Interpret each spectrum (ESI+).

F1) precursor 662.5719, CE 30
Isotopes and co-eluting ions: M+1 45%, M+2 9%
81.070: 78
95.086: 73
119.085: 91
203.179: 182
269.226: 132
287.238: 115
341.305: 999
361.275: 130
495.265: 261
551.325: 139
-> Tentative composition C41H76NO5+. Observed at 1026 s.
Peaks: 341.305 = C21H41O3+; 269.226 = C20H29+; 203.179 = C15H23+; 119.085 = C9H11+; 95.086 = C7H11+; 81.070 = C6H9+

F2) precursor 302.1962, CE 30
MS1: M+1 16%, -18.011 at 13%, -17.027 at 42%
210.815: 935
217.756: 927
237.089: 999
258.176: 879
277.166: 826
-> No confident match or formula. Observed at 1027 s.

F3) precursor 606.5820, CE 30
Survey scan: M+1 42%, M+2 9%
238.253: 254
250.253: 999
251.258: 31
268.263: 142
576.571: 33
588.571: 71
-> Lipid Cer 39:2;O2 (C39H75NO3, [M+H]+); chains and positions are not fixed. Observed at 1029 s.
Peaks: 588.571 = C39H74NO2+ loss of H2O; 268.263 = C17H34NO+; 250.253 = C17H32N+; 238.253 = C16H32N+

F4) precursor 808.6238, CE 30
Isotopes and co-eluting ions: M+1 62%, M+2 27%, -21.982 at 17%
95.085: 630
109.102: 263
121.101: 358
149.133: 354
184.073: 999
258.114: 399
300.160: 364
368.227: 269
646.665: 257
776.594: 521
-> The ion is best explained as C47H87NO7P+. Observed at 1030 s.
Peaks: 776.594 = C46H83NO6P+ loss of CH4O; 184.073 = C5H15NO4P+; 149.133 = C11H17+; 121.101 = C9H13+; 109.102 = C8H13+; 95.085 = C7H11+

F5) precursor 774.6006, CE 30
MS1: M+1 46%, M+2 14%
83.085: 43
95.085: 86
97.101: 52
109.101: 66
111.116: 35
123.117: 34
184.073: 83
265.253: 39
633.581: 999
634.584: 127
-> The ion is C43H85NO8P+. Observed at 1034 s.
Peaks: 633.581 = C41H77O4+ loss of C2H8NO4P; 184.073 = C5H15NO4P+; 109.101 = C8H13+; 97.101 = C7H13+; 95.085 = C7H11+; 83.085 = C6H11+

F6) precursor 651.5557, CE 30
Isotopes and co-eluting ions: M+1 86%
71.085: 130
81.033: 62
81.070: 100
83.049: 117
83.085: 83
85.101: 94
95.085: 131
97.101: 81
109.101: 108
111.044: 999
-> The ion is C40H75O6+. Observed at 1035 s.
Peaks: 111.044 = C6H7O2+; 109.101 = C8H13+; 97.101 = C7H13+; 95.085 = C7H11+; 85.101 = C6H13+; 83.085 = C6H11+; 83.049 = C5H7O+; 81.070 = C6H9+; 81.033 = C5H5O+; 71.085 = C5H11+

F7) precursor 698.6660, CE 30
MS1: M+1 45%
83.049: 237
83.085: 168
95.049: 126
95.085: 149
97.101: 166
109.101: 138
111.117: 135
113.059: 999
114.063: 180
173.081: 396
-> Ion C43H88NO5+, likely [M+NH4]+ of C43H84O5; structure open. Likely class: Organooxygen compounds. Observed at 1038 s.
Peaks: 173.081 = C8H13O4+; 113.059 = C6H9O2+; 111.117 = C8H15+; 109.101 = C8H13+; 97.101 = C7H13+; 95.085 = C7H11+; 95.049 = C6H7O+; 83.085 = C6H11+; 83.049 = C5H7O+

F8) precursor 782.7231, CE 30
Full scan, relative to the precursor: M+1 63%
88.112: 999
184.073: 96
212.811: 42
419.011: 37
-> The ion is C48H96NO6+. Observed at 1041 s.
Peaks: 88.112 = C5H14N+

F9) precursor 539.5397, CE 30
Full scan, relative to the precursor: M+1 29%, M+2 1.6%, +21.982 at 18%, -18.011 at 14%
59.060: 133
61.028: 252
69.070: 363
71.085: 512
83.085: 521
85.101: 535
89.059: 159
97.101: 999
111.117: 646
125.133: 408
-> Ion C35H71O3+, likely [M+H]+ of C35H70O3; structure open. Observed at 1046 s.
Peaks: 125.133 = C9H17+; 111.117 = C8H15+; 97.101 = C7H13+; 85.101 = C6H13+; 83.085 = C6H11+; 71.085 = C5H11+; 69.070 = C5H9+; 61.028 = C2H5O2+
Possible structures for C35H70O3 [M+H]+ (probability): CC(=O)OCCCCCCCCCCCCCCCCCCCCCCCCCCCCCCCCCO (in silico) (15%); other (85%)

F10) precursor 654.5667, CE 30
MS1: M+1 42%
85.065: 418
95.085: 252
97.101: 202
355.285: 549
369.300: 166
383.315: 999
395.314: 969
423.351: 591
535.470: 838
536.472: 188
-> Tentative composition C39H76NO6+. Observed at 1048 s.
Peaks: 535.470 = C34H63O4+ loss of C5H13NO2; 383.315 = C23H43O4+; 369.300 = C22H41O4+; 355.285 = C21H39O4+; 97.101 = C7H13+; 95.085 = C7H11+; 85.065 = C5H9O+

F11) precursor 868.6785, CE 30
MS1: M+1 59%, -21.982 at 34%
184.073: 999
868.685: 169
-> Lipid PC 42:3 (C50H94NO8P, [M+H]+); chains and positions are not fixed. Observed at 1048 s.
Peaks: 868.685 = C50H95NO8P+ precursor; 184.073 = C5H15NO4P+

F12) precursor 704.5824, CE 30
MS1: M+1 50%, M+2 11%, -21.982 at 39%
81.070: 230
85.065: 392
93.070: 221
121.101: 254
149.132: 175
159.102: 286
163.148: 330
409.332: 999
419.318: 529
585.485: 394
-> Tentative composition C43H78NO6+. Observed at 1049 s.
Peaks: 585.485 = C38H65O4+ loss of C5H13NO2; 409.332 = C25H45O4+; 163.148 = C12H19+; 159.102 = C8H15O3+; 149.132 = C11H17+; 121.101 = C9H13+; 93.070 = C7H9+; 85.065 = C5H9O+; 81.070 = C6H9+

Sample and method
Organism: Caenorhabditis elegans
MS platform: Thermo Orbitrap ID-X Tribrid
Sample metadata: material: whole worms (day 1 adults); genotype: wild type; medium: NGM plates with OP50, 51 mM NaCl; time: day 1 adult; method: positive mode lipidomics, C18; chromatography: Reversed phase; Thermo Accucore Vanquish C18+ UHPLC (100 x 2.1mm, 1.5um)
Data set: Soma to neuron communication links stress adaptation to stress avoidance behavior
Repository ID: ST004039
